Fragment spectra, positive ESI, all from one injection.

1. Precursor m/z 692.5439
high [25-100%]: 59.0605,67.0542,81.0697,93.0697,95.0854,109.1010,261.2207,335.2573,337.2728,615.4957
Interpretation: Level 4: C41H73NO7 | [M+H]+. It comes off at 617 s.
Assigned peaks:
- 67.0542 C5H7+
- 81.0697 C6H9+
- 93.0697 C7H9+
- 95.0854 C7H11+
- 109.1010 C8H13+
- 261.2207 C18H29O+
- 335.2573 C21H35O3+
- 337.2728 C21H37O3+
- 615.4957 C39H67O5+ loss of C2H7NO2

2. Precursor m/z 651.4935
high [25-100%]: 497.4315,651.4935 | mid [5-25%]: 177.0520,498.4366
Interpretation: Ion formula C40H68NaO5+; adduct and structure open. This ion alone may not settle the call. (p = 0.91). It comes off at 708 s.
Assigned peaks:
- 177.0520 C8H10NaO3+
- 497.4315 C32H58NaO2+
- 651.4935 C40H68NaO5+ precursor

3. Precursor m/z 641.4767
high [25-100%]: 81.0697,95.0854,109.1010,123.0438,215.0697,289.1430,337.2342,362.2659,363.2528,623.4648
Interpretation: Ion formula C40H65O6+; adduct and structure open. (p = 0.99). It comes off at 559 s.
Assigned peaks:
- 81.0697 C6H9+
- 95.0854 C7H11+
- 109.1010 C8H13+
- 123.0438 C7H7O2+
- 215.0697 C13H11O3+
- 289.1430 C17H21O4+
- 363.2528 C22H35O4+
- 623.4648 C40H63O5+ loss of H2O

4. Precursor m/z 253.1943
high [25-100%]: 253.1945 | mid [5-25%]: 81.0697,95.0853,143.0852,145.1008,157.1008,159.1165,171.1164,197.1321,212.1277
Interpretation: Ion formula C19H25+; adduct and structure open. (p = 1.00). It comes off at 487 s.
Structure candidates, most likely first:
- Dehydroepiandrosterone, CC12CCC3C(CC=C4CC(O)CCC43C)C1CCC2=O as [M+H-2H2O]+ 0.22
- Cc1ccc2c(c1)C(O)CC1C2CCC2(C)CCCC12 as [M+H-H2O]+ 0.03
- something else 0.75
Assigned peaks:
- 81.0697 C6H9+
- 95.0853 C7H11+
- 143.0852 C11H11+
- 145.1008 C11H13+
- 157.1008 C12H13+ loss of C7H12
- 159.1165 C12H15+ loss of C7H10
- 171.1164 C13H15+ loss of C6H10
- 197.1321 C15H17+ loss of C4H8
- 253.1945 C19H25+ precursor

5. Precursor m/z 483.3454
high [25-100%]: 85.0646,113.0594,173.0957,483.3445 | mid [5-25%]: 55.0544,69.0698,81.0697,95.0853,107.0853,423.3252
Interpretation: Ion C31H47O4+; neutral C31H46O4, RDBE 9; structure open. It comes off at 516 s.
Assigned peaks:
- 55.0544 C4H7+
- 69.0698 C5H9+
- 81.0697 C6H9+
- 85.0646 C5H9O+
- 95.0853 C7H11+
- 107.0853 C8H11+
- 113.0594 C6H9O2+
- 173.0957 C12H13O+
- 423.3252 C29H43O2+ loss of C2H4O2
- 483.3445 C31H47O4+ precursor

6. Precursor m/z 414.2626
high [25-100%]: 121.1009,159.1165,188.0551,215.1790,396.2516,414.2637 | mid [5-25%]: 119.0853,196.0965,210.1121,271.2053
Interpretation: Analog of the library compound (CC=CC1C(C)=CC2CCC(C)CC2C1(C)C(=O)c1c(O)c(CO)n(C)c1O); mass difference +26.0157, +C2H2. Ion C25H36NO4+, neutral C25H35NO4. The link is tentative. It comes off at 457 s.
Assigned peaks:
- 119.0853 C9H11+
- 159.1165 C12H15+
- 196.0965 C10H14NO3+
- 210.1121 C11H16NO3+
- 215.1790 C16H23+
- 396.2516 C25H34NO3+ loss of H2O
- 414.2637 C25H36NO4+ precursor

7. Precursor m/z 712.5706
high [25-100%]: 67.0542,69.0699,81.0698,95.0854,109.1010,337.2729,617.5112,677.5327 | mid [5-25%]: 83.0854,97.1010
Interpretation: Ion C41H78NO8+, likely [M+NH4]+ of C41H74O8; structure open. (p = 0.93). It comes off at 597 s.
Assigned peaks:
- 67.0542 C5H7+
- 69.0699 C5H9+
- 81.0698 C6H9+
- 83.0854 C6H11+
- 95.0854 C7H11+
- 97.1010 C7H13+
- 109.1010 C8H13+
- 337.2729 C21H37O3+
- 617.5112 C39H69O5+ loss of C2H9NO3
- 677.5327 C41H73O7+ loss of H2O + NH3

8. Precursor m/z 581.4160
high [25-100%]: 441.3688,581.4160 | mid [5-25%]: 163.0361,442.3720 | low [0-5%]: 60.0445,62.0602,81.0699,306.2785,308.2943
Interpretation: Ion formula C35H58NaO5+; adduct and structure open. This ion alone may not settle the call. (p = 0.97). It comes off at 617 s.
Assigned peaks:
- 81.0699 C6H9+
- 163.0361 C7H8NaO3+
- 441.3688 C28H50NaO2+
- 581.4160 C35H58NaO5+ precursor

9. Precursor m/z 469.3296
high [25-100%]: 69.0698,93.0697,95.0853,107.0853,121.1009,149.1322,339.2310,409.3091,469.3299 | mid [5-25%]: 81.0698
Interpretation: Ion formula C30H45O4+; adduct and structure open. (p = 1.00). It comes off at 461 s.
Assigned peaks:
- 69.0698 C5H9+
- 81.0698 C6H9+
- 93.0697 C7H9+
- 95.0853 C7H11+
- 107.0853 C8H11+
- 149.1322 C11H17+
- 339.2310 C23H31O2+
- 409.3091 C28H41O2+ loss of C2H4O2
- 469.3299 C30H45O4+ precursor

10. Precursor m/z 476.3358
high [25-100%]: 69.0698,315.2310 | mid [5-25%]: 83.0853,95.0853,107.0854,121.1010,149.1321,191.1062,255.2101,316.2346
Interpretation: Ion formula probably C28H46NO5+. (p = 0.79). It comes off at 476 s.
Assigned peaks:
- 69.0698 C5H9+
- 83.0853 C6H11+
- 95.0853 C7H11+
- 107.0854 C8H11+
- 149.1321 C11H17+
- 191.1062 C12H15O2+
- 255.2101 C19H27+
- 315.2310 C21H31O2+

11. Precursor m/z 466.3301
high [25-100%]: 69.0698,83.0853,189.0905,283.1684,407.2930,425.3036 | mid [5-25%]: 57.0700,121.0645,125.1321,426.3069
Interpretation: Ion formula probably C30H44NO3+. This ion alone may not settle the call. (p = 0.84). It comes off at 498 s.
Assigned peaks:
- 57.0700 C4H9+
- 69.0698 C5H9+
- 83.0853 C6H11+
- 121.0645 C8H9O+
- 125.1321 C9H17+
- 189.0905 C12H13O2+
- 283.1684 C19H23O2+
- 407.2930 C28H39O2+ loss of C2H5NO
- 425.3036 C28H41O3+ loss of C2H3N

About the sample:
Source: Alternaria
Acquired on: Q Exactive
Preparation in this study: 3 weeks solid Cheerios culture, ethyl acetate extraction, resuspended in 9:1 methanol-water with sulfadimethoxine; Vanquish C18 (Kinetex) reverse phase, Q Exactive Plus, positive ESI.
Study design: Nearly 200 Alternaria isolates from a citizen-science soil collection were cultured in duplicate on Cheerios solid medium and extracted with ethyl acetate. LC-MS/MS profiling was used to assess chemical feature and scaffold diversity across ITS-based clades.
Extract: ethyl acetate
Material: fungal culture extract
Method: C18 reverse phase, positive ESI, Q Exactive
Time: 3 weeks
Title: Chemical and Genetic Fungal Diversity
Tags: LCMS, ALTERNARIA
